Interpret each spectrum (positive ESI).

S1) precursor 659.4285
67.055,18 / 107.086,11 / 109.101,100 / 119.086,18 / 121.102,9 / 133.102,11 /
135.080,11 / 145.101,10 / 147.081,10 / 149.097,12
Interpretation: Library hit: Fucoxanthin; C42H58O6; [M+H]+; CC(=CC=CC(C)=CC=CC=C(C)C=CC=C(C)C=C=C1C(C)(C)CC(OC(C)=O)CC1(C)O)C(=O)CC12OC1(C)CC(O)CC2(C)C. Regioisomers cannot be ruled out by MS2. Observed at 9.9 min.
Assigned peaks: 149.097: C10H13O+; 147.081: C10H11O+; 145.101: C11H13+; 135.080: C9H11O+; 133.102: C10H13+; 121.102: C9H13+; 119.086: C9H11+; 109.101: C8H13+; 107.086: C8H11+; 67.055: C5H7+

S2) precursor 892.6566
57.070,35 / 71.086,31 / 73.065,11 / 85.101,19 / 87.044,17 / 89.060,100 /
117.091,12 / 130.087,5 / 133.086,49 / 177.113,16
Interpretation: C44H94NO16+; most likely C44H90O16 as [M+NH4]+. No structure assigned. Class: Organooxygen compounds. Confidence 0.94. Observed at 9.9 min.
Candidates for C44H90O16 [M+NH4]+, with the chance of each: CCCCCCCCCCCCCCOCCOCCOCCOCCOCCOCCOCCOCCOCCOCCOCCOCCOCCOCCOCCO (0.30); none of these (0.70)
Assigned peaks: 177.113: C8H17O4+; 133.086: C6H13O3+; 117.091: C6H13O2+; 89.060: C4H9O2+; 87.044: C4H7O2+; 85.101: C6H13+; 73.065: C4H9O+; 71.086: C5H11+; 57.070: C4H9+

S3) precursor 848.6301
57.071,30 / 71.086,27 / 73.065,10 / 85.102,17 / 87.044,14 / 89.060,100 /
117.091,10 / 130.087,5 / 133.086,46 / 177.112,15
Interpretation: C42H90NO15+; most likely C42H86O15 as [M+NH4]+. No structure assigned. Class: Organooxygen compounds. Confidence 0.96. Observed at 10.0 min.
Candidates for C42H86O15 [M+NH4]+, with the chance of each: CCCCCCCCCCCCCCOCCOCCOCCOCCOCCOCCOCCOCCOCCOCCOCCOCCOCCOCCO (0.30); none of these (0.70)
Assigned peaks: 177.112: C8H17O4+; 133.086: C6H13O3+; 117.091: C6H13O2+; 89.060: C4H9O2+; 87.044: C4H7O2+; 85.102: C6H13+; 73.065: C4H9O+; 71.086: C5H11+; 57.071: C4H9+

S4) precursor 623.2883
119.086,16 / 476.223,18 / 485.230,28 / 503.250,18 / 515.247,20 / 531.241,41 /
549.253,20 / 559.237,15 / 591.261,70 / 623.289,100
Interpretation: C36H39N4O6+; most likely C36H38N4O6 as [M+H]+. No structure assigned. Confidence 0.94. Observed at 10.0 min.
Assigned peaks: 623.289: precursor; 591.261: C35H35N4O5+; 559.237: C34H31N4O4+; 549.253: C33H33N4O4+; 531.241: C33H31N4O3+; 485.230: C29H31N3O4+•; 476.223: C32H30NO3+; 119.086: C9H11+

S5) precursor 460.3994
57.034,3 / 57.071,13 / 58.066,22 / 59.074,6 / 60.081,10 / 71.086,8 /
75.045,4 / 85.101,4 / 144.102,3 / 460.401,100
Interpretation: Composition C26H54NO5+; not identified further. Confidence 0.96. Observed at 10.2 min.
Assigned peaks: 460.401: precursor; 144.102: C7H14NO2+; 85.101: C6H13+; 75.045: C3H7O2+; 71.086: C5H11+; 60.081: C3H10N+; 58.066: C3H8N+; 57.071: C4H9+; 57.034: C3H5O+

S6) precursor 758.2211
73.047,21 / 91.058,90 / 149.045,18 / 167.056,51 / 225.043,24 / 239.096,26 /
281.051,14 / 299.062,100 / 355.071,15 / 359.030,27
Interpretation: No annotation. Observed at 10.5 min.

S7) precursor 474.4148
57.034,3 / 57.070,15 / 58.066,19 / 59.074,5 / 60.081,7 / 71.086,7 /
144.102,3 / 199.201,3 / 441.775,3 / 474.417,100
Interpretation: Ion formula probably C27H56NO5+. Confidence 0.63. Observed at 11.1 min.
Assigned peaks: 474.417: precursor; 144.102: C7H14NO2+; 71.086: C5H11+; 60.081: C3H10N+; 58.066: C3H8N+; 57.070: C4H9+; 57.034: C3H5O+

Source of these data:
Source: Cyanobacteria
Mass spectrometer: Q Exactive
Method: Q Exactive positive, data-dependent top 4
Dataset: Cyanobacteria 2286 metabolomics on Q Exactive
Repository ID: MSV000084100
